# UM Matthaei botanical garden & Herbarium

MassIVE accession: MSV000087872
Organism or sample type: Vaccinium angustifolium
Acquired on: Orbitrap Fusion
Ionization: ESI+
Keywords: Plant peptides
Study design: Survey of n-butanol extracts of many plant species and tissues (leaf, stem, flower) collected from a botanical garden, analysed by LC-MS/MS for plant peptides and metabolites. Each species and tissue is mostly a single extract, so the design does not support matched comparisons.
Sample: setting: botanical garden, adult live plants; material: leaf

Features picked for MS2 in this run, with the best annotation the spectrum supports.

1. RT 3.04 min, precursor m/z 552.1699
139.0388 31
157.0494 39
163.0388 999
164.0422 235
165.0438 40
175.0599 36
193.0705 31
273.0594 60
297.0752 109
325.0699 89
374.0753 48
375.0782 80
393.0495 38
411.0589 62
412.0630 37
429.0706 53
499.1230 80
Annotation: Ion C25H30NO13+, likely [M+NH4]+ of C25H26O13; structure open.
Annotated peaks: 163.0388 = C9H7O3+; 297.0752 = C17H13O5+; 325.0699 = C18H13O6+; 499.1230 = C25H23O11+ loss of 2 H2O + NH3

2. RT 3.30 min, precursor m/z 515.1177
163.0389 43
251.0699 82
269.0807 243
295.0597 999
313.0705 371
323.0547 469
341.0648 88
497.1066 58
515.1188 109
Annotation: Composition C25H23O12+; not identified further.
Annotated peaks: 163.0389 = C9H7O3+; 251.0699 = C16H11O3+; 269.0807 = C16H13O4+; 295.0597 = C17H11O5+; 313.0705 = C17H13O6+; 323.0547 = C18H11O6+ loss of C7H12O6; 341.0648 = C18H13O7+ loss of C7H10O5; 497.1066 = C25H21O11+ loss of H2O; 515.1188 = C25H23O12+ (precursor)
Chance of each structure for C25H22O12 [M+H]+: 14% O=C(O)C1=CC(O)C(O)C(OC(=O)C2=Cc3cc(O)c(O)cc3C(c3ccc(O)c(O)c3)C2C(=O)O)C1; 5% O=C(O)C=Cc1ccc(O)c2c1C(C(=O)OC1CC(C(=O)O)=CC(O)C1O)C(c1ccc(O)c(O)c1)O2; 81% none of these

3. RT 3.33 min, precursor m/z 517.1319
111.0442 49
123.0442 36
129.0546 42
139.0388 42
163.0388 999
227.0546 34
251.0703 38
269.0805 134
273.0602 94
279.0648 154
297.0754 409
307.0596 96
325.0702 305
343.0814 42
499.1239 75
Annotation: Composition C25H25O12+; not identified further.
Annotated peaks: 111.0442 = C6H7O2+; 129.0546 = C6H9O3+; 139.0388 = C7H7O3+; 163.0388 = C9H7O3+; 269.0805 = C16H13O4+; 273.0602 = C11H13O8+; 279.0648 = C17H11O4+; 297.0754 = C17H13O5+; 307.0596 = C18H11O5+; 325.0702 = C18H13O6+ loss of C7H12O6; 343.0814 = C18H15O7+ loss of C7H10O5; 499.1239 = C25H23O11+ loss of H2O

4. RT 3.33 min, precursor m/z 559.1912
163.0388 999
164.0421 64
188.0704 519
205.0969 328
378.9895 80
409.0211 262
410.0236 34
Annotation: Not annotated.

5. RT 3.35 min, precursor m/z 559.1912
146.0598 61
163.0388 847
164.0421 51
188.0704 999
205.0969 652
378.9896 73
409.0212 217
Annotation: No confident match or formula.

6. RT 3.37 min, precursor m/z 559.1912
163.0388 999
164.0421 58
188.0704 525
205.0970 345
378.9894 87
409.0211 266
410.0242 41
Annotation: No confident match or formula.

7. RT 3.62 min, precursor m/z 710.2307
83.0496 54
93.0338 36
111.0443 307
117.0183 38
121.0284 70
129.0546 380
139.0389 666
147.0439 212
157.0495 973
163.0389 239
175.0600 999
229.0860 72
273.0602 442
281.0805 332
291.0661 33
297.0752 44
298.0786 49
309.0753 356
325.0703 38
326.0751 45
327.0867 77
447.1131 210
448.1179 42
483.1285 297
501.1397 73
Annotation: Ion C32H40NO17+, likely [M+NH4]+ of C32H36O17; structure open.
Annotated peaks: 83.0496 = C5H7O+; 111.0443 = C6H7O2+; 121.0284 = C7H5O2+; 129.0546 = C6H9O3+; 139.0389 = C7H7O3+; 147.0439 = C9H7O2+; 157.0495 = C7H9O4+; 163.0389 = C9H7O3+; 175.0600 = C7H11O5+; 229.0860 = C14H13O3+; 273.0602 = C11H13O8+; 281.0805 = C17H13O4+; 297.0752 = C17H13O5+; 309.0753 = C18H13O5+; 327.0867 = C18H15O6+; 447.1131 = C18H23O13+; 483.1285 = C25H23O10+; 501.1397 = C25H25O11+

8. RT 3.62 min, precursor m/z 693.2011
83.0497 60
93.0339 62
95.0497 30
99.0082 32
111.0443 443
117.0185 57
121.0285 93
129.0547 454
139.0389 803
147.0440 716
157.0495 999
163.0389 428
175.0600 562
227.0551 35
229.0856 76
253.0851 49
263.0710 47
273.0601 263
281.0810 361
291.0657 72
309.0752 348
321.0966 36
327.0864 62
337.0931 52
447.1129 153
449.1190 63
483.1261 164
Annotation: Ion C32H37O17+, likely [M+H]+ of C32H36O17; structure open.
Annotated peaks: 83.0497 = C5H7O+; 93.0339 = C6H5O+; 111.0443 = C6H7O2+; 117.0185 = C4H5O4+; 121.0285 = C7H5O2+; 129.0547 = C6H9O3+; 139.0389 = C7H7O3+; 147.0440 = C9H7O2+; 157.0495 = C7H9O4+; 163.0389 = C9H7O3+; 175.0600 = C7H11O5+; 229.0856 = C14H13O3+; 253.0851 = C16H13O3+; 263.0710 = C17H11O3+; 273.0601 = C11H13O8+; 281.0810 = C17H13O4+; 291.0657 = C18H11O4+; 309.0752 = C18H13O5+; 327.0864 = C18H15O6+; 337.0931 = C16H17O8+; 447.1129 = C18H23O13+

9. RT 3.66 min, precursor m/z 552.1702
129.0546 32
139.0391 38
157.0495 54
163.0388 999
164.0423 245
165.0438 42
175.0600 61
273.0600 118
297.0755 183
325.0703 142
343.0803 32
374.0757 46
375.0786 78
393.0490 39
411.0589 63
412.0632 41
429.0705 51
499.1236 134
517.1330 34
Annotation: Ion C25H30NO13+, likely [M+NH4]+ of C25H26O13; structure open.
Annotated peaks: 157.0495 = C7H9O4+; 163.0388 = C9H7O3+; 175.0600 = C7H11O5+; 273.0600 = C11H13O8+; 297.0755 = C17H13O5+; 325.0703 = C18H13O6+; 499.1236 = C25H23O11+ loss of 2 H2O + NH3

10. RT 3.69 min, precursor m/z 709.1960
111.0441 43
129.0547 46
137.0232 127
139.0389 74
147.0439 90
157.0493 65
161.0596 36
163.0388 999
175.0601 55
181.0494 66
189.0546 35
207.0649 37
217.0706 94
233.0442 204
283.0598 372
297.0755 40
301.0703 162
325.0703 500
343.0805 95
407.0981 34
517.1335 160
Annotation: Composition C32H37O18+; not identified further. Another ion of the same compound would help confirm this.
Annotated peaks: 111.0441 = C6H7O2+; 129.0547 = C6H9O3+; 137.0232 = C7H5O3+; 139.0389 = C7H7O3+; 147.0439 = C9H7O2+; 157.0493 = C7H9O4+; 163.0388 = C9H7O3+; 175.0601 = C7H11O5+; 181.0494 = C9H9O4+; 217.0706 = C9H13O6+; 233.0442 = C12H9O5+; 283.0598 = C16H11O5+; 297.0755 = C17H13O5+; 301.0703 = C16H13O6+; 325.0703 = C18H13O6+; 343.0805 = C18H15O7+; 517.1335 = C25H25O12+ loss of C7H12O6

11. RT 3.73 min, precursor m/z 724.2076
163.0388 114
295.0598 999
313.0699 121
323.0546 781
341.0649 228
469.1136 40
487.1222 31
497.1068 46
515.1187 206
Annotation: Ion C32H38NO18+, likely [M+NH4]+ of C32H34O18; structure open.
Annotated peaks: 163.0388 = C9H7O3+; 295.0598 = C17H11O5+; 313.0699 = C17H13O6+; 323.0546 = C18H11O6+; 341.0649 = C18H13O7+; 497.1068 = C25H21O11+; 515.1187 = C25H23O12+
Chance of each structure for C32H34O18 [M+NH4]+: 23% O=C(OC1CC(O)(C(=O)O)CC(O)C1O)C1=Cc2cc(O)c(O)cc2C(c2ccc(O)c(O)c2)C1C(=O)OC1CC(O)(C(=O)O)CC(O)C1O; 13% O=C(C=Cc1ccc(O)c2c1C(C(=O)OC1CC(O)(C(=O)O)CC(O)C1O)C(c1ccc(O)c(O)c1)O2)OC1CC(O)(C(=O)O)CC(O)C1O; 12% O=C(C=Cc1cc(O)c2c(c1)C(C(=O)OC1CC(O)(C(=O)O)CC(O)C1O)C(c1ccc(O)c(O)c1)O2)OC1CC(O)(C(=O)O)CC(O)C1O; 6% O=C(C=Cc1cc(O)c(O)cc1-c1cc(O)c(O)cc1C=CC(=O)OC1CC(O)(C(=O)O)CC(O)C1O)OC1CC(O)(C(=O)O)CC(O)C1O; 46% none of these

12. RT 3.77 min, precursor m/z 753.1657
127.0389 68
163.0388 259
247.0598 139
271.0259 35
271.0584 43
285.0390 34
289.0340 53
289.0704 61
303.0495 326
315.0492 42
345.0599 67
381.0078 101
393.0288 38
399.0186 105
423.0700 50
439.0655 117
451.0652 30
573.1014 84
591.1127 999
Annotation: Composition C36H33O18+; not identified further. Class: Flavonoids.
Annotated peaks: 127.0389 = C6H7O3+; 163.0388 = C9H7O3+; 247.0598 = C13H11O5+; 289.0340 = C14H9O7+; 289.0704 = C15H13O6+; 303.0495 = C15H11O7+; 315.0492 = C16H11O7+; 345.0599 = C17H13O8+; 381.0078 = C15H9O12+; 399.0186 = C15H11O13+; 423.0700 = C22H15O9+; 439.0655 = C22H15O10+; 573.1014 = C30H21O12+ loss of C6H12O6; 591.1127 = C30H23O13+ loss of C6H10O5

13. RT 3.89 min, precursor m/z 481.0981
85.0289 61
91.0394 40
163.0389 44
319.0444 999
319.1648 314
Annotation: Ion C21H21O13+, likely [M+H]+ of C21H20O13; structure open.
Annotated peaks: 85.0289 = C4H5O2+; 91.0394 = C3H7O3+; 163.0389 = C9H7O3+; 319.0444 = C15H11O8+ loss of C6H10O5
Chance of each structure for C21H20O13 [M+H]+: 30% Myricetin-3-O-galactoside, O=c1c(OC2OC(CO)C(O)C(O)C2O)c(-c2cc(O)c(O)c(O)c2)oc2cc(O)cc(O)c12; 3% Gossypetin 3-glucoside, O=c1c(OC2OC(CO)C(O)C(O)C2O)c(-c2ccc(O)c(O)c2)oc2c(O)c(O)cc(O)c12; 67% none of these

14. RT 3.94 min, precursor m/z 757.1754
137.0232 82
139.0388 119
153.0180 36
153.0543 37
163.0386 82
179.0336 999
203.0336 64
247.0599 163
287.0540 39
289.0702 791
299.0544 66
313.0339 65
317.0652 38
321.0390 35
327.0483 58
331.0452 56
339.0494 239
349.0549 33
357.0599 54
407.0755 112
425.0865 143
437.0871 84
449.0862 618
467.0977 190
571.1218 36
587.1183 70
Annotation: Ion C39H33O16+, likely [M+H]+ of C39H32O16; structure open. Class: Flavonoids.
Annotated peaks: 137.0232 = C7H5O3+; 139.0388 = C7H7O3+; 163.0386 = C9H7O3+; 179.0336 = C9H7O4+; 203.0336 = C11H7O4+; 247.0599 = C13H11O5+; 289.0702 = C15H13O6+; 299.0544 = C16H11O6+; 313.0339 = C16H9O7+; 331.0452 = C16H11O8+; 339.0494 = C18H11O7+; 357.0599 = C18H13O8+; 407.0755 = C22H15O8+; 425.0865 = C22H17O9+; 437.0871 = C23H17O9+; 449.0862 = C24H17O9+; 467.0977 = C24H19O10+; 587.1183 = C31H23O12+ loss of C8H10O4

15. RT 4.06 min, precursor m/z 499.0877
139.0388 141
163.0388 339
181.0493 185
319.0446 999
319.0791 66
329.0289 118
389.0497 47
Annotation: Ion C24H19O12+, likely [M+H]+ of C24H18O12; structure open.
Annotated peaks: 139.0388 = C7H7O3+; 163.0388 = C9H7O3+; 181.0493 = C9H9O4+; 319.0446 = C15H11O8+ loss of C9H8O4; 329.0289 = C16H9O8+ loss of C8H10O4; 389.0497 = C18H13O10+ loss of C6H6O2

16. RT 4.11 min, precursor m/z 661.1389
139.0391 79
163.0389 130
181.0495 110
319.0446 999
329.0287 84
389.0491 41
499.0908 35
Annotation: Ion C30H29O17+, likely [M+H]+ of C30H28O17; structure open.
Annotated peaks: 139.0391 = C7H7O3+; 163.0389 = C9H7O3+; 181.0495 = C9H9O4+; 319.0446 = C15H11O8+; 329.0287 = C16H9O8+; 389.0491 = C18H13O10+

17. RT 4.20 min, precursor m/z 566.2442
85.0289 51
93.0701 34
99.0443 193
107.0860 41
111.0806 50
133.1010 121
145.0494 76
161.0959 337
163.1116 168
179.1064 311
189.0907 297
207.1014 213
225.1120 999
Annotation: Ion C24H40NO14+, likely [M+NH4]+ of C24H36O14; structure open.
Annotated peaks: 85.0289 = C4H5O2+; 99.0443 = C5H7O2+; 107.0860 = C8H11+; 111.0806 = C7H11O+; 133.1010 = C10H13+; 145.0494 = C6H9O4+; 161.0959 = C11H13O+; 163.1116 = C11H15O+; 179.1064 = C11H15O2+; 189.0907 = C12H13O2+; 207.1014 = C12H15O3+; 225.1120 = C12H17O4+

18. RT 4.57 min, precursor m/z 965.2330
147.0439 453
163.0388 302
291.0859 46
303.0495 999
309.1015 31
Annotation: No annotation.

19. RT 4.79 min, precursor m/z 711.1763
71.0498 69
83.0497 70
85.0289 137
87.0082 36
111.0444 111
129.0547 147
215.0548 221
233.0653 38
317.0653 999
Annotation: Composition C31H35O19+; not identified further. Class: Flavonoids.
Annotated peaks: 71.0498 = C4H7O+; 83.0497 = C5H7O+; 85.0289 = C4H5O2+; 111.0444 = C6H7O2+; 129.0547 = C6H9O3+; 215.0548 = C9H11O6+; 317.0653 = C16H13O7+

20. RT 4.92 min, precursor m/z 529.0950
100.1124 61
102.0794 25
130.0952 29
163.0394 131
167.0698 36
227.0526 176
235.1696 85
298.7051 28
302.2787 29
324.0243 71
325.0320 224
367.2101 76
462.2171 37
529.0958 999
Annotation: Composition C23H22NaO13+; not identified further.
Annotated peaks: 163.0394 = C9H7O3+; 167.0698 = C9H11O3+; 227.0526 = C8H12NaO6+; 324.0243 = C15H9NaO7+•; 325.0320 = C15H10NaO7+; 529.0958 = C23H22NaO13+ (precursor)
Chance of each structure for C23H22O13 [M+Na]+: 11% CC(=O)C(O)C1OC(Oc2c(-c3ccc(O)c(O)c3)oc3cc(O)cc(O)c3c2=O)C(O)C(O)C1O; 4% CC(O)C(=O)C1OC(Oc2cc3oc(-c4ccc(O)cc4)c(O)c(=O)c3c(O)c2O)C(O)C(O)C1O; 4% Quercetin-3-O-glucosyl-6''-acetate, CC(=O)OCC1OC(Oc2c(-c3ccc(O)c(O)c3)oc3cc(O)cc(O)c3c2=O)C(O)C(O)C1O; 3% CC(=O)OCC1OC(Oc2cc(-c3oc4cc(O)cc(O)c4c(=O)c3O)ccc2O)C(O)C(O)C1O; 78% none of these
